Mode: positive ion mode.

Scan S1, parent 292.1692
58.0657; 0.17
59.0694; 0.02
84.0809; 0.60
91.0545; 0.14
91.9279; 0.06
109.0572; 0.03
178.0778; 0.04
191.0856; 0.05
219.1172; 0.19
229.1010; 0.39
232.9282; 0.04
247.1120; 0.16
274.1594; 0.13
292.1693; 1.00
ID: Likely formula C20H21NO ([M+H]+, ion C20H22NO+). Class: Dibenzocycloheptenes. Retention time: 223 s.
Peaks: 58.0657 C3H8N+; 84.0809 C5H10N+; 91.0545 C7H7+; 191.0856 C15H11+; 219.1172 C17H15+ loss of C3H7NO; 229.1010 C18H13+ loss of C2H9NO; 247.1120 C18H15O+ loss of C2H7N; 274.1594 C20H20N+ loss of H2O; 292.1693 C20H22NO+ (precursor)
Candidates for C20H21NO [M+H]+, with the chance of each: CN(C)CCC=C1c2ccccc2C2OC2c2ccccc21 0.24; CN(C)CCC=C1c2ccccc2CC(=O)c2ccccc21 (in silico) 0.14; not listed 0.62

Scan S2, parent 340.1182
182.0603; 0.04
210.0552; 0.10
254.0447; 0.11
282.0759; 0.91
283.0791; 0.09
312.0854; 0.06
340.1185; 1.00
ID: Best ion formula, uncertain: C19H18NO5+. Retention time: 174 s.
Peaks: 182.0603 C12H8NO+; 210.0552 C13H8NO2+; 254.0447 C14H8NO4+ loss of C5H10O; 282.0759 C16H12NO4+ loss of C3H6O; 340.1185 C19H18NO5+ (precursor)

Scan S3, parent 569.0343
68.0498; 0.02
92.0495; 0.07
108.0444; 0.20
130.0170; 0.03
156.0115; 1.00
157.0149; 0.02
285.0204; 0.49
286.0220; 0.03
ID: The ion is C20H19Cl2N8O4S2+. Class: Benzene and substituted derivatives. Retention time: 170 s.
Peaks: 92.0495 C6H6N+; 108.0444 C6H6NO+
Candidates for C10H9ClN4O2S [2M+H]+, with the chance of each: Sulfachloropyridazine, Nc1ccc(S(=O)(=O)Nc2ccc(Cl)nn2)cc1 0.30; Sulfaclozine, Nc1ccc(S(=O)(=O)Nc2cncc(Cl)n2)cc1 0.12; not listed 0.58

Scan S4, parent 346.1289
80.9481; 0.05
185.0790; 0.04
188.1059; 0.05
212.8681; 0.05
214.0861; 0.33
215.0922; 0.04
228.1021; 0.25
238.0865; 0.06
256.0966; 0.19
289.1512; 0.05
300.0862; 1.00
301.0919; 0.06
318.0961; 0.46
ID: Best ion formula, uncertain: C18H20NO6+. Another ion of the same compound would help confirm this. Retention time: 194 s.
Peaks: 214.0861 C13H12NO2+; 228.1021 C14H14NO2+; 238.0865 C15H12NO2+; 256.0966 C15H14NO3+ loss of C3H6O3; 300.0862 C16H14NO5+ loss of C2H6O; 318.0961 C16H16NO6+ loss of C2H4

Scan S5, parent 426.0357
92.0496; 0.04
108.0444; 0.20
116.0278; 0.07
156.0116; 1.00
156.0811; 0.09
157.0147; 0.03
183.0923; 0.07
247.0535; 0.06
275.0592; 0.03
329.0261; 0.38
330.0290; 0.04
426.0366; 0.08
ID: Likely formula C15H15N5O4S3 ([M+H]+, ion C15H16N5O4S3+). Retention time: 222 s.
Peaks: 92.0496 C6H6N+; 108.0444 C6H6NO+; 116.0278 C3H6N3S+; 156.0116 C6H6NO2S+; 156.0811 C11H10N+; 183.0923 C12H11N2+; 247.0535 C12H11N2O2S+; 329.0261 C10H11N5O4S2+•; 426.0366 C15H16N5O4S3+ (precursor)
Candidates for C15H15N5O4S3 [M+H]+, with the chance of each: Cc1nnc(NS(=O)(=O)c2ccc(NS(=O)(=O)c3ccc(N)cc3)cc2)s1 (in silico) 0.22; not listed 0.78

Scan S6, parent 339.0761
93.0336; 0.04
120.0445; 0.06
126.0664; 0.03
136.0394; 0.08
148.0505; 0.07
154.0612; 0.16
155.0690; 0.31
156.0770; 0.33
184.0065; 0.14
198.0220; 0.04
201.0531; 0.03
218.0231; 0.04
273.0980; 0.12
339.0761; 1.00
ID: Likely formula C13H14N4O5S ([M+H]+, ion C13H15N4O5S+). Retention time: 213 s.
Peaks: 93.0336 C6H5O+; 120.0445 C7H6NO+; 126.0664 C5H8N3O+; 136.0394 C7H6NO2+; 148.0505 C7H6N3O+; 154.0612 C6H8N3O2+; 155.0690 C6H9N3O2+•; 156.0770 C6H10N3O2+; 184.0065 C7H6NO3S+; 198.0220 C8H8NO3S+; 218.0231 C6H8N3O4S+; 273.0980 C13H13N4O3+ loss of H2O2S; 339.0761 C13H15N4O5S+ (precursor)
Candidates for C13H14N4O5S [M+H]+, with the chance of each: COc1cc(NS(=O)(=O)c2ccc(NC=O)cc2)nc(OC)n1 0.49; COc1cc(OC)nc(NS(=O)(=O)c2ccc(NC=O)cc2)n1 (in silico) 0.06; not listed 0.45

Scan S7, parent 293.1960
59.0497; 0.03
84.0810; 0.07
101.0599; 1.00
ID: The ion is C14H29O6+. Retention time: 227 s.
Peaks: 101.0599 C5H9O2+

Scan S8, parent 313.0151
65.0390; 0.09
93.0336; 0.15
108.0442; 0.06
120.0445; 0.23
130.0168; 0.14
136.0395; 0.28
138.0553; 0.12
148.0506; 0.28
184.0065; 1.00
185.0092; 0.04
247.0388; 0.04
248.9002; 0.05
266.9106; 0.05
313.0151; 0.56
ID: Likely formula C11H9ClN4O3S ([M+H]+, ion C11H10ClN4O3S+). Retention time: 174 s.
Peaks: 65.0390 C5H5+; 93.0336 C6H5O+; 108.0442 C6H6NO+; 120.0445 C7H6NO+; 130.0168 C4H5ClN3+; 136.0395 C7H6NO2+; 138.0553 C7H8NO2+; 148.0506 C7H6N3O+; 184.0065 C7H6NO3S+; 313.0151 C11H10ClN4O3S+ (precursor)
Candidates for C11H9ClN4O3S [M+H]+, with the chance of each: N-[4-[(6-chloropyridazin-3-yl)sulfamoyl]phenyl]formamide, O=CNc1ccc(S(=O)(=O)Nc2ccc(Cl)nn2)cc1 (in silico) 0.23; not listed 0.77
